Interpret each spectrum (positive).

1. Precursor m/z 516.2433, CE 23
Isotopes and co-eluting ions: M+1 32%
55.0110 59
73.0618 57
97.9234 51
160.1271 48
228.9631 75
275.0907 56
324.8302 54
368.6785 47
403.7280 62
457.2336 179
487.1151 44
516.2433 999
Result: Unassigned. RT 3.9 min.

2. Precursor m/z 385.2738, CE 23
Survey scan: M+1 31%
67.0543 96 C5H7+
78.0074 54
91.0545 81 C7H7+
93.0701 140 C7H9+
95.0857 58 C7H11+
104.1156 44
107.0855 55 C8H11+
119.0856 54 C9H11+
121.1013 47 C9H13+
131.0854 48 C10H11+
133.1012 57 C10H13+
204.9952 47
385.2736 999 C25H37O3+ precursor
Result: Composition C25H37O3+; not identified further. RT 4.0 min.

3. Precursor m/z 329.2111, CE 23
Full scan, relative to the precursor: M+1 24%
51.9391 20
187.1117 742 C13H15O+
269.1898 233 C19H25O+
329.2110 999 C21H29O3+ precursor
Result: Composition C21H29O3+; not identified further. RT 4.1 min.
Candidates, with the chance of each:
- CCc1c(C)ccc2c1C(=O)CC1C(C)(CC(=O)O)CCCC21C as [M+H]+ (10%)
- 11S-hydroxy-15-oxokaur-16-en-19-oic acid methyl ester, C=C1C(=O)C23CCC4C(C)(C(=O)OC)CCCC4(C)C2C(O)CC1C3 as [M+H-H2O]+ (6%)
- CCc1c(C)ccc2c1C(=O)CC1C(C)(C(=O)OC)CCCC21C as [M+H]+ (in silico) (6%)
- something else (78%)

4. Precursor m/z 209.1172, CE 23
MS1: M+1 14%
104.9276 15
135.0806 758 C9H11O+
202.0782 108
203.0847 13
209.1174 999 C12H17O3+ precursor
Result: Composition C12H17O3+; not identified further. RT 4.2 min.
Candidates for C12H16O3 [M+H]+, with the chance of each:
- ethyl 2-(4-methoxyphenyl)propanoate, CCOC(=O)C(C)c1ccc(OC)cc1 (11%)
- something else (89%)

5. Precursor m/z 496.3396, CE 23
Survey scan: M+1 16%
184.0733 999 C5H15NO4P+
228.9628 11
478.3282 30
496.3396 148 C24H51NO7P+ precursor
Result: Composition C24H51NO7P+; not identified further. Likely class: Glycerophospholipids. RT 4.3 min.

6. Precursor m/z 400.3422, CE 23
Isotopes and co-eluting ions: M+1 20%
60.0807 29 C3H10N+
85.0284 78 C4H5O2+
168.0034 21
228.9608 32
336.7676 19
341.2682 56 C20H37O4+
400.3420 999 C23H46NO4+ precursor
Result: Level 3: CAR 16:0 | C23H45NO4 | [M+H]+. RT 4.3 min.

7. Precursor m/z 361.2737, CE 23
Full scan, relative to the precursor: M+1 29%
57.0700 31 C4H9+
67.0542 64 C5H7+
69.0698 65 C5H9+
79.0543 50 C6H7+
81.0699 127 C6H9+
85.0648 36 C5H9O+
91.0541 86 C7H7+
93.0698 82 C7H9+
95.0856 89 C7H11+
97.0648 37 C6H9O+
105.0699 69 C8H9+
107.0856 48 C8H11+
109.1013 40 C8H13+
117.0698 63 C9H9+
119.0854 129 C9H11+
121.1012 74 C9H13+
123.0804 31 C8H11O+
123.1170 36 C9H15+
129.0548 91 C6H9O3+
131.0855 75 C10H11+
133.1012 91 C10H13+
135.1169 33 C10H15+
145.1010 39 C11H13+
147.1167 54 C11H15+
157.1013 48 C12H13+
161.1325 41 C12H17+
163.1485 27 C12H19+
171.1170 46 C13H15+
175.1481 41 C13H19+
185.1324 51 C14H17+
197.1174 32 C11H17O3+
203.0826 57
203.1796 198 C15H23+
228.9652 41
269.2263 101 C20H29+
361.2736 999 C23H37O3+ precursor
Result: Composition C23H37O3+; not identified further. RT 4.3 min.

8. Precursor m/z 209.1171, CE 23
47.9556 12
68.0639 11
100.9273 11
119.0233 11
135.0804 733 C9H11O+
209.1173 999 C12H17O3+ precursor
Result: Composition C12H17O3+; not identified further. RT 4.4 min.

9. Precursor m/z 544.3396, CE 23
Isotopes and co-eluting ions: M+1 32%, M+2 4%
73.0819 19
130.8918 19
167.9799 70
184.0733 999 C5H15NO4P+
185.0768 67
186.0778 40
328.7986 17
338.7462 18
485.2031 103
528.3420 38
Result: Composition C28H51NO7P+; not identified further. Likely class: Glycerophospholipids. RT 4.4 min.

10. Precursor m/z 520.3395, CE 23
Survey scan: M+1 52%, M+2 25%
70.0151 48
104.1071 79 C5H14NO+
123.9974 51
184.0732 999 C5H15NO4P+
193.0940 59
202.0658 78
202.0890 96
297.7879 56
520.3409 272 C26H51NO7P+ precursor
Result: Lipid: LPC 18:2 (C26H50NO7P, [M+H]+). RT 4.4 min.

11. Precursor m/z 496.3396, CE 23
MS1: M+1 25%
104.1070 24
184.0732 999 C5H15NO4P+
478.3292 31
496.3394 181 C24H51NO7P+ precursor
Result: Composition C24H51NO7P+; not identified further. Likely class: Glycerophospholipids. RT 4.5 min.

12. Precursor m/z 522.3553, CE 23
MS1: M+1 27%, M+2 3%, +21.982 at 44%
184.0733 999 C5H15NO4P+
504.3449 28
522.3562 144 C26H53NO7P+ precursor
Result: Composition C26H53NO7P+; not identified further. Likely class: Glycerophospholipids. RT 4.5 min.

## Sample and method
Organism: Homo sapiens
Acquired on: Thermo Orbitrap Exploris 240
Time: 24 hours post infection
Material: cultured fibroblast cells
Strain: HFF-hTERT fibroblasts
Treatment: mock infection
This injection: infection status: Uninfected; sample source: Primary human fibroblast cells (HFF)
Data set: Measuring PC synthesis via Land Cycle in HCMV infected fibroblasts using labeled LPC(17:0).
